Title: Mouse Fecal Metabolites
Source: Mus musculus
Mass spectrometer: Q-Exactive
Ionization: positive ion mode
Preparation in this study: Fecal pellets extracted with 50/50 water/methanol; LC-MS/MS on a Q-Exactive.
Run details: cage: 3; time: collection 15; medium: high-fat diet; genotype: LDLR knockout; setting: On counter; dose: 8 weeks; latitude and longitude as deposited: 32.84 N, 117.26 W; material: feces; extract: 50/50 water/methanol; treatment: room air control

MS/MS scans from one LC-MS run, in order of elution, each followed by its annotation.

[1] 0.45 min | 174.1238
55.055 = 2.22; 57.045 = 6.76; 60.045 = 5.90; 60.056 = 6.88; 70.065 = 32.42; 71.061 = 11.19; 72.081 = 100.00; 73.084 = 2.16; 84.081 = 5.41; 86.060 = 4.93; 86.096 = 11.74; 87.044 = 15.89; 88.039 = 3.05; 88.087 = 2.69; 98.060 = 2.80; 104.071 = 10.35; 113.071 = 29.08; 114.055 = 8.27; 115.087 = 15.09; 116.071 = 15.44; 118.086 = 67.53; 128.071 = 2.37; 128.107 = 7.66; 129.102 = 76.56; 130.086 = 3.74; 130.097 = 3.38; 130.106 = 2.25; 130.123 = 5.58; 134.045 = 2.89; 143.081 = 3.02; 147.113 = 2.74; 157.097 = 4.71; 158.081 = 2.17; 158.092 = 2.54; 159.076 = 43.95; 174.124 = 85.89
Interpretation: C7H16N3O2+; most likely C7H15N3O2 as [M+H]+. No structure assigned. Class: Carboxylic acids and derivatives. Estimated probability 0.79.
Ranked candidates for C7H15N3O2 [M+H]+: CN=C(N)NC(C(=O)O)C(C)C (in silico): 5% | CN=C(NC)NCCCC(=O)O (in silico): 4% | NIO, CC(=N)NCCCC(N)C(=O)O: 4% | something else: 87%
Peak assignments: m/z 57.045 C2H5N2+ | m/z 60.045 C2H6NO+ | m/z 70.065 C4H8N+ | m/z 71.061 C3H7N2+ | m/z 72.081 C4H10N+ | m/z 84.081 C5H10N+ | m/z 86.060 C4H8NO+ | m/z 86.096 C5H12N+ | m/z 87.044 C4H7O2+ | m/z 104.071 C4H10NO2+ | m/z 113.071 C5H9N2O+ | m/z 114.055 C5H8NO2+ | m/z 115.087 C5H11N2O+ | m/z 116.071 C5H10NO2+ | m/z 118.086 C5H12NO2+ | m/z 129.102 C6H13N2O+ | m/z 157.097 C7H13N2O2+ | m/z 174.124 C7H16N3O2+ precursor

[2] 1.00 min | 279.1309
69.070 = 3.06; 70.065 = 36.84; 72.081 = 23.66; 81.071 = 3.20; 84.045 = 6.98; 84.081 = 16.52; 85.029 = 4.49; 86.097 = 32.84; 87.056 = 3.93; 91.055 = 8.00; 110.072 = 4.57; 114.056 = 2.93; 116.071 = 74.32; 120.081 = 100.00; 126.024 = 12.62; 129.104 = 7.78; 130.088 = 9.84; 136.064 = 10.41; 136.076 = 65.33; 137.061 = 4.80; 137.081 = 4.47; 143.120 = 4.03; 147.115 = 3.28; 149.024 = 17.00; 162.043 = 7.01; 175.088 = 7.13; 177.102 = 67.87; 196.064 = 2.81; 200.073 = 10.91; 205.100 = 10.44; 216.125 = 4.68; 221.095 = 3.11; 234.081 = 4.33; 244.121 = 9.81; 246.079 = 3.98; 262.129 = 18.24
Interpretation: The ion is C12H20N2NaO4+. This ion alone may not settle the call. Estimated probability 0.90.
Peak assignments: m/z 70.065 C4H8N+ | m/z 72.081 C4H10N+ | m/z 84.045 C4H6NO+ | m/z 84.081 C5H10N+ | m/z 85.029 C4H5O2+ | m/z 86.097 C5H12N+ | m/z 91.055 C7H7+ | m/z 116.071 C5H10NO2+ | m/z 120.081 C8H10N+ | m/z 136.076 C8H10NO+ | m/z 149.024 C8H5O3+ | m/z 177.102 C10H13N2O+ | m/z 262.129 C12H19N2NaO3+•

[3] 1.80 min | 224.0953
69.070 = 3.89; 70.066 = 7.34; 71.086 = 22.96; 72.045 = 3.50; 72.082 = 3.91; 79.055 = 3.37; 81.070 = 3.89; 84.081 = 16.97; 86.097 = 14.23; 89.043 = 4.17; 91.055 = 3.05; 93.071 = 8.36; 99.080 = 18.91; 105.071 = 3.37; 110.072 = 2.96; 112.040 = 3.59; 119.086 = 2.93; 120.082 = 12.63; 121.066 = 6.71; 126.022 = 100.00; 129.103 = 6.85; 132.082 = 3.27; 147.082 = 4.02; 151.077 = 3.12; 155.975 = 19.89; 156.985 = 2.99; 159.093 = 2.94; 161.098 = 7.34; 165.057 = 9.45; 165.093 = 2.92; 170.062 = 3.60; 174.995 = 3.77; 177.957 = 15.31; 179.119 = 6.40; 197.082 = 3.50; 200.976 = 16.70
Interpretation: C8H18NO4S+; most likely C8H17NO4S as [M+H]+. No structure assigned. Estimated probability 0.99.
Ranked candidates for C8H17NO4S [M+H]+: hexanoyltaurine, CCCCCC(=O)NCCS(=O)(=O)O: 24% | CCC(C)CC(=O)NCCS(=O)(=O)O (in silico): 5% | something else: 71%
Peak assignments: m/z 70.066 C4H8N+ | m/z 71.086 C5H11+ | m/z 84.081 C5H10N+ | m/z 86.097 C5H12N+ | m/z 89.043 C4H9S+ | m/z 93.071 C7H9+ | m/z 99.080 C6H11O+ | m/z 121.066 C8H9O+ | m/z 126.022 C2H8NO3S+ | m/z 165.057 C6H13O3S+

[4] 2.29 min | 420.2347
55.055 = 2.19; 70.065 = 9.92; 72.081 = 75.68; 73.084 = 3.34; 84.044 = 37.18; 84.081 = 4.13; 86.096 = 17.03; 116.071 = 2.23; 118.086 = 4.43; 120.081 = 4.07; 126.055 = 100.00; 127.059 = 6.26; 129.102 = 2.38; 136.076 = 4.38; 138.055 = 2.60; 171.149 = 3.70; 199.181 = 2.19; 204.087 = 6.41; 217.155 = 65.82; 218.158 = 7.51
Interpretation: Tentative composition C18H34N3O8+. Estimated probability 0.52.
Peak assignments: m/z 70.065 C4H8N+ | m/z 72.081 C4H10N+ | m/z 84.044 C4H6NO+ | m/z 84.081 C5H10N+ | m/z 86.096 C5H12N+ | m/z 118.086 C5H12NO2+ | m/z 120.081 C8H10N+ | m/z 126.055 C6H8NO2+ | m/z 136.076 C8H10NO+ | m/z 204.087 C8H14NO5+ | m/z 217.155 C10H21N2O3+

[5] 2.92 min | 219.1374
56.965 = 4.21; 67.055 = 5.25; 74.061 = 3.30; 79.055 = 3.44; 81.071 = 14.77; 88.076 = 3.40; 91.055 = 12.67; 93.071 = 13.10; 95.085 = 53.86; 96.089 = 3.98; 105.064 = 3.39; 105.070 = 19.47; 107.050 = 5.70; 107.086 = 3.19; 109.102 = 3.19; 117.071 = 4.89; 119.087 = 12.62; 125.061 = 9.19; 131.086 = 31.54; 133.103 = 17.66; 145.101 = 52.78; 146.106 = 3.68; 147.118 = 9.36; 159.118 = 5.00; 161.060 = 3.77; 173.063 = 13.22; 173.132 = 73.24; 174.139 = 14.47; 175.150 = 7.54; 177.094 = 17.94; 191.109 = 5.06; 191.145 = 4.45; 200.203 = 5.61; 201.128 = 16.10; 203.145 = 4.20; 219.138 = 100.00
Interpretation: The ion is C14H19O2+. Estimated probability 1.00.
Peak assignments: m/z 67.055 C5H7+ | m/z 79.055 C6H7+ | m/z 81.071 C6H9+ | m/z 91.055 C7H7+ | m/z 93.071 C7H9+ | m/z 95.085 C7H11+ | m/z 105.070 C8H9+ | m/z 107.050 C7H7O+ | m/z 107.086 C8H11+ | m/z 109.102 C8H13+ | m/z 117.071 C9H9+ | m/z 131.086 C10H11+ | m/z 145.101 C11H13+ | m/z 159.118 C12H15+ | m/z 161.060 C10H9O2+ | m/z 173.132 C13H17+ | m/z 201.128 C14H17O+ | m/z 219.138 C14H19O2+ precursor

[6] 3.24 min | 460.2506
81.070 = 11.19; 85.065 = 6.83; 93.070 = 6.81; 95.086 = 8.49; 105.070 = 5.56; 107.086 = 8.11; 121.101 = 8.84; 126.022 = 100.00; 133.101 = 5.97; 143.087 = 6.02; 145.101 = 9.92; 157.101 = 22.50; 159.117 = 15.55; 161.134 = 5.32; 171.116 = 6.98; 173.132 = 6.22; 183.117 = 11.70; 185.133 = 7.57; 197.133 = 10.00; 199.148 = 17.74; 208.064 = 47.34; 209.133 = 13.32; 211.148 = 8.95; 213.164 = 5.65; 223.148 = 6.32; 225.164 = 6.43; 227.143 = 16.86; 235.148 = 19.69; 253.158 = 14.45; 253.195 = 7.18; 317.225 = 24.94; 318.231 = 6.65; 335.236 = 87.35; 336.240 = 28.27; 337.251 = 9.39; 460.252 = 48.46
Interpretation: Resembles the [M+H-2H2O]+ spectrum of Taurodeoxycholic acid (CC(CCC(=O)NCCS(=O)(=O)O)C1CCC2C3CCC4CC(O)CCC4(C)C3CC(O)C12C, m/z 464.2829); the precursor differs by -H4. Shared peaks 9, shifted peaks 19. That gives C26H38NO4S+. The formula is firmer than the structure.
Peak assignments: m/z 105.070 C8H9+ | m/z 107.086 C8H11+ | m/z 121.101 C9H13+ | m/z 126.022 C2H8NO3S+ | m/z 133.101 C10H13+ | m/z 145.101 C11H13+ | m/z 157.101 C12H13+ | m/z 159.117 C12H15+ | m/z 171.116 C13H15+ | m/z 173.132 C13H17+ | m/z 183.117 C14H15+ | m/z 185.133 C14H17+ | m/z 197.133 C15H17+ | m/z 199.148 C15H19+ | m/z 208.064 C7H14NO4S+ | m/z 209.133 C16H17+ | m/z 211.148 C16H19+ | m/z 213.164 C16H21+ | m/z 223.148 C17H19+ | m/z 225.164 C17H21+ | m/z 227.143 C16H19O+ | m/z 317.225 C24H29+ | m/z 335.236 C24H31O+ | m/z 460.252 C26H38NO4S+ precursor

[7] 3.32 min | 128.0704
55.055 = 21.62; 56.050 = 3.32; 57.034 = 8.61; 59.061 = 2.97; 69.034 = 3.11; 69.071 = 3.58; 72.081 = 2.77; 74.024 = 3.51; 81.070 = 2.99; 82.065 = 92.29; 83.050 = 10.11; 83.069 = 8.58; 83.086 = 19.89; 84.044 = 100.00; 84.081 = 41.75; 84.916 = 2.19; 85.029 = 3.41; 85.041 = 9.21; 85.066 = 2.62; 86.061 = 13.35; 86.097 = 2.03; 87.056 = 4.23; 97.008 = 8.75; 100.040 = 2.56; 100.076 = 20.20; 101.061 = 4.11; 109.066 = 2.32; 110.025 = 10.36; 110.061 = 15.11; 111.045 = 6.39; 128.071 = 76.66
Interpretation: Level 3: related to the [M+H-H2O]+ ion of 5-aminopentanoate, NCCCCC(=O)O, with +CO (+27.9949 Da). 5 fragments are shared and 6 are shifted. Ion formula C6H10NO2+. The scaffold is a hypothesis.
Peak assignments: m/z 55.055 C4H7+ | m/z 56.050 C3H6N+ | m/z 57.034 C3H5O+ | m/z 72.081 C4H10N+ | m/z 82.065 C5H8N+ | m/z 83.050 C5H7O+ | m/z 84.044 C4H6NO+ | m/z 85.029 C4H5O2+ | m/z 85.066 C5H9O+ | m/z 86.061 C4H8NO+ | m/z 100.040 C4H6NO2+ | m/z 100.076 C5H10NO+ | m/z 111.045 C6H7O2+ | m/z 128.071 C6H10NO2+ precursor

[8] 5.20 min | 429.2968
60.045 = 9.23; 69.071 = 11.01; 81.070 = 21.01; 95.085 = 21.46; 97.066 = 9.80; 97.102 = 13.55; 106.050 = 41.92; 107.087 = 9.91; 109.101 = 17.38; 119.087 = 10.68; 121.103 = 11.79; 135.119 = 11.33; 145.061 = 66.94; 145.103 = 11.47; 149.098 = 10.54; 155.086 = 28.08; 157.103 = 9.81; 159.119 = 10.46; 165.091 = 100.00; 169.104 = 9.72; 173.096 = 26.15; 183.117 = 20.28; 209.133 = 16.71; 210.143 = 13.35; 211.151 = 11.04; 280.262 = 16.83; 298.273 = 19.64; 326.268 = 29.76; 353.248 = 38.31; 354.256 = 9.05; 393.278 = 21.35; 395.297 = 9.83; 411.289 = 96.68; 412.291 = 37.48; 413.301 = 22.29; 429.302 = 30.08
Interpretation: The ion is C25H42NaO4+. This ion alone may not settle the call. Estimated probability 0.98.
Peak assignments: m/z 69.071 C5H9+ | m/z 81.070 C6H9+ | m/z 95.085 C7H11+ | m/z 97.066 C6H9O+ | m/z 97.102 C7H13+ | m/z 109.101 C8H13+ | m/z 155.086 C12H11+ | m/z 165.091 C10H13O2+ | m/z 173.096 C12H13O+ | m/z 183.117 C14H15+ | m/z 209.133 C16H17+ | m/z 411.289 C25H40NaO3+ | m/z 429.302 C25H42NaO4+ precursor

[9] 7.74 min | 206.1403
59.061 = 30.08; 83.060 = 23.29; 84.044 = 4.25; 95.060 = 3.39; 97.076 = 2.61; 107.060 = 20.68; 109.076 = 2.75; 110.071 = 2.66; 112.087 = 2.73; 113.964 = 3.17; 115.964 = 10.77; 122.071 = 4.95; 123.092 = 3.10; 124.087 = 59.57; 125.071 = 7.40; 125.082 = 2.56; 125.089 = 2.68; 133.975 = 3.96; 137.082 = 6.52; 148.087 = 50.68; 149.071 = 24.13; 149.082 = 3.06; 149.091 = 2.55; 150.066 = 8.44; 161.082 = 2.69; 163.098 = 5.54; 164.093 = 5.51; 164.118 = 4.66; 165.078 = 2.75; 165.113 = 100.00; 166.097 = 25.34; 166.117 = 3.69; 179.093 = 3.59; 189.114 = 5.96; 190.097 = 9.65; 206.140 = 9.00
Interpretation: The ion is C10H16N5+. Estimated probability 0.99.
Peak assignments: m/z 59.061 C2H7N2+ | m/z 83.060 C4H7N2+ | m/z 107.060 C6H7N2+ | m/z 122.071 C6H8N3+ | m/z 124.087 C6H10N3+ | m/z 137.082 C6H9N4+ | m/z 148.087 C8H10N3+ | m/z 163.098 C8H11N4+ | m/z 164.093 C7H10N5+ | m/z 164.118 C9H14N3+ | m/z 165.113 C8H13N4+ | m/z 189.114 C10H13N4+ | m/z 206.140 C10H16N5+ precursor
